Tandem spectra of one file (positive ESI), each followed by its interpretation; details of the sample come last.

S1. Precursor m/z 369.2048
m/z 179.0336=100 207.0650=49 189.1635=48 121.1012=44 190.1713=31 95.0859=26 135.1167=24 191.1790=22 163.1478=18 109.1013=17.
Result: The ion is C23H29O4+. RT 569 s.
Annotated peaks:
- 207.0650: C11H11O4+ (C12H18 lost)
- 191.1790: C14H23+ (C9H6O4 lost)
- 190.1713: C14H22+•
- 189.1635: C14H21+ (C9H8O4 lost)
- 179.0336: C9H7O4+ (C14H22 lost)
- 163.1478: C12H19+
- 135.1167: C10H15+
- 121.1012: C9H13+
- 109.1013: C8H13+
- 95.0859: C7H11+

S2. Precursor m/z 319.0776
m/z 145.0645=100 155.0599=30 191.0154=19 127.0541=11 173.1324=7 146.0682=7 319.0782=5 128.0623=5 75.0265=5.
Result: Ion C20H15O2S+, likely [M+H]+ of C20H14O2S; structure open. Class: Naphthalenes. RT 618 s.
Annotated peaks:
- 319.0782: C20H15O2S+ precursor
- 191.0154: C10H7O2S+ (C10H8 lost)
- 145.0645: C10H9O+ (C10H6OS lost)
- 127.0541: C10H7+ (C10H8O2S lost)
Ranked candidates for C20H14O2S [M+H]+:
- 2-naphthalen-2-ylsulfonylnaphthalene, O=S(=O)(c1ccc2ccccc2c1)c1ccc2ccccc2c1, p=0.18
- 1-naphthalen-1-ylsulfonylnaphthalene, O=S(=O)(c1cccc2ccccc12)c1cccc2ccccc12, p=0.15
- 2-naphthalen-1-ylsulfonylnaphthalene, O=S(=O)(c1ccc2ccccc2c1)c1cccc2ccccc12, p=0.10
- none of these, p=0.57

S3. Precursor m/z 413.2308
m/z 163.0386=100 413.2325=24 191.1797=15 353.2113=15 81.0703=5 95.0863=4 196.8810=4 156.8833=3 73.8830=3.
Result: The ion is C25H33O5+. RT 567 s.
Annotated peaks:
- 413.2325: C25H33O5+ precursor
- 353.2113: C23H29O3+ (C2H4O2 lost)
- 191.1797: C14H23+
- 163.0386: C9H7O3+
- 81.0703: C6H9+

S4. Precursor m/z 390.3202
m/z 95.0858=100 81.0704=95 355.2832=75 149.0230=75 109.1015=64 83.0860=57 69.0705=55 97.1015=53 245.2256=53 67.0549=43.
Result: Ion C21H44NO5+, likely [M+NH4]+ of C21H40O5; structure open. RT 597 s.
Annotated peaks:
- 355.2832: C21H39O4+ (H2O + NH3 lost)
- 245.2256: C18H29+ (C3H15NO5 lost)
- 109.1015: C8H13+
- 97.1015: C7H13+
- 95.0858: C7H11+
- 83.0860: C6H11+
- 81.0704: C6H9+
- 69.0705: C5H9+
- 67.0549: C5H7+

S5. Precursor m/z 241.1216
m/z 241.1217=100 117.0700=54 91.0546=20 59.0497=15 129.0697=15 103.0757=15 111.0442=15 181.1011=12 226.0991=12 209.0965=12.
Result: The ion is C16H17O2+. RT 600 s.
Annotated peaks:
- 241.1217: C16H17O2+ precursor
- 226.0991: C15H14O2+•
- 209.0965: C15H13O+ (CH4O lost)
- 181.1011: C14H13+ (C2H4O2 lost)
- 129.0697: C10H9+ (C6H8O2 lost)
- 117.0700: C9H9+ (C7H8O2 lost)
- 111.0442: C6H7O2+ (C10H10 lost)
- 103.0757: C5H11O2+ (C11H6 lost)
- 91.0546: C7H7+ (C9H10O2 lost)
- 59.0497: C3H7O+ (C13H10O lost)

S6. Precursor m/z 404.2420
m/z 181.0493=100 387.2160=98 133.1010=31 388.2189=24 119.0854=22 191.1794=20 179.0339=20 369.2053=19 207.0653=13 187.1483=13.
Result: Ion C23H34NO5+, likely [M+NH4]+ of C23H30O5; structure open. RT 561 s.
Annotated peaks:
- 387.2160: C23H31O5+ (NH3 lost)
- 369.2053: C23H29O4+ (H2O + NH3 lost)
- 207.0653: C11H11O4+ (C12H23NO lost)
- 191.1794: C14H23+
- 187.1483: C14H19+
- 181.0493: C9H9O4+
- 179.0339: C9H7O4+
- 133.1010: C10H13+
- 119.0854: C9H11+
Ranked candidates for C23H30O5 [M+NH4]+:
- Stachybotrydial, CC1CCC2C(C)(C)C(O)CCC2(C)C12Cc1c(O)cc(C=O)c(C=O)c1O2, p=0.18
- Stachartin B, CC1CCC2C(C)(C)C(O)CCC2(C)C12Cc1c(O)cc3c(c1O2)C(=O)OC3, p=0.09
- Stachybotrane A, CC1CCC2C(C)(C)C(O)CCC2(C)C12Cc1c(O)cc3c(c1O2)COC3=O, p=0.08
- none of these, p=0.65

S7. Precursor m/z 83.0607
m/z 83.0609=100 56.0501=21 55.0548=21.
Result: Ion C4H7N2+, likely [M+H]+ of C4H6N2; structure open. RT 570 s.
Annotated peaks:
- 83.0609: C4H7N2+ precursor
- 56.0501: C3H6N+ (HCN lost)
Ranked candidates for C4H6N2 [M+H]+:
- Fomepizole, Cc1cn[nH]c1, p=0.35
- 4-methylimidazole, Cc1cnc[nH]1, p=0.05
- N-methylpyrazole, Cn1cccn1, p=0.04
- 5-methyl-1H-pyrazole, Cc1ccn[nH]1, p=0.03
- 1-Methylimidazole, Cn1ccnc1, p=0.03
- none of these, p=0.50

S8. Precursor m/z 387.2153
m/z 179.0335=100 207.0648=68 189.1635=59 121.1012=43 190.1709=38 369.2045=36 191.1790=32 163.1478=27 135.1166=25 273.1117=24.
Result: Ion C23H31O5+, likely [M+H]+ of C23H30O5; structure open. RT 570 s.
Annotated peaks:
- 369.2045: C23H29O4+ (H2O lost)
- 273.1117: C16H17O4+ (C7H14O lost)
- 207.0648: C11H11O4+ (C12H20O lost)
- 191.1790: C14H23+ (C9H8O5 lost)
- 190.1709: C14H22+•
- 189.1635: C14H21+ (C9H10O5 lost)
- 179.0335: C9H7O4+
- 163.1478: C12H19+
- 135.1166: C10H15+
- 121.1012: C9H13+
Ranked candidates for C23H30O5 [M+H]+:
- Stachybotrydial, CC1CCC2C(C)(C)C(O)CCC2(C)C12Cc1c(O)cc(C=O)c(C=O)c1O2, p=0.23
- Stachybotrane A, CC1CCC2C(C)(C)C(O)CCC2(C)C12Cc1c(O)cc3c(c1O2)COC3=O, p=0.13
- Stachartin B, CC1CCC2C(C)(C)C(O)CCC2(C)C12Cc1c(O)cc3c(c1O2)C(=O)OC3, p=0.11
- none of these, p=0.53

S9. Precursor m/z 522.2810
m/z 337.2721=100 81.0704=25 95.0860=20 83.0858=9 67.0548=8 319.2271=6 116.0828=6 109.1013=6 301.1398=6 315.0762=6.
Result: The ion is C24H45NO9P+. Class: Glycerophospholipids. RT 596 s.
Annotated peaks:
- 337.2721: C21H37O3+ (C3H8NO6P lost)
- 319.2271: C20H31O3+
- 301.1398: C11H26O7P+
- 109.1013: C8H13+
- 95.0860: C7H11+
- 83.0858: C6H11+
- 81.0704: C6H9+
- 67.0548: C5H7+

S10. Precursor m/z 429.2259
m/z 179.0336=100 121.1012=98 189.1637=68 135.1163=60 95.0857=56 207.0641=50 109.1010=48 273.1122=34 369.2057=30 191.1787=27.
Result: [M+H]+ of C25H32O6; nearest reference C(C)(=O)OC1CCC2(C)C(CCC(C)C23Cc2c(O)cc4c(c2O3)COC4=O)C1(C)C, or a close isomer. RT 601 s.
Annotated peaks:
- 369.2057: C23H29O4+ (C2H4O2 lost)
- 273.1122: C16H17O4+ (C9H16O2 lost)
- 207.0641: C11H11O4+
- 191.1787: C14H23+
- 189.1637: C14H21+
- 179.0336: C9H7O4+
- 135.1163: C10H15+
- 121.1012: C9H13+
- 109.1010: C8H13+
- 95.0857: C7H11+

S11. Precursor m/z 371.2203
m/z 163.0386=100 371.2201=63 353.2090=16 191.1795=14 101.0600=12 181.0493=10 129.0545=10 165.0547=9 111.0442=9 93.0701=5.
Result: Ion formula probably C23H31O4+. RT 562 s.
Annotated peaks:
- 371.2201: C23H31O4+ precursor
- 353.2090: C23H29O3+ (H2O lost)
- 191.1795: C14H23+ (C9H8O4 lost)
- 181.0493: C9H9O4+ (C14H22 lost)
- 165.0547: C9H9O3+
- 163.0386: C9H7O3+
- 129.0545: C6H9O3+
- 111.0442: C6H7O2+
- 101.0600: C5H9O2+
- 93.0701: C7H9+

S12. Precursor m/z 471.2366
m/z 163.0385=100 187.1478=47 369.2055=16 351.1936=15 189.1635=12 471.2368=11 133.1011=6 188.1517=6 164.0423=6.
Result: The ion is C27H35O7+. Class: Benzofurans. RT 549 s.
Annotated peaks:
- 471.2368: C27H35O7+ precursor
- 369.2055: C23H29O4+ (C4H6O3 lost)
- 351.1936: C23H27O3+ (C4H8O4 lost)
- 189.1635: C14H21+
- 187.1478: C14H19+
- 163.0385: C9H7O3+
- 133.1011: C10H13+

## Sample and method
Organisms in the study include: Bacteria, Fungi
Acquired on: Q Exactive Plus
Material: building material coupon swab
Setting: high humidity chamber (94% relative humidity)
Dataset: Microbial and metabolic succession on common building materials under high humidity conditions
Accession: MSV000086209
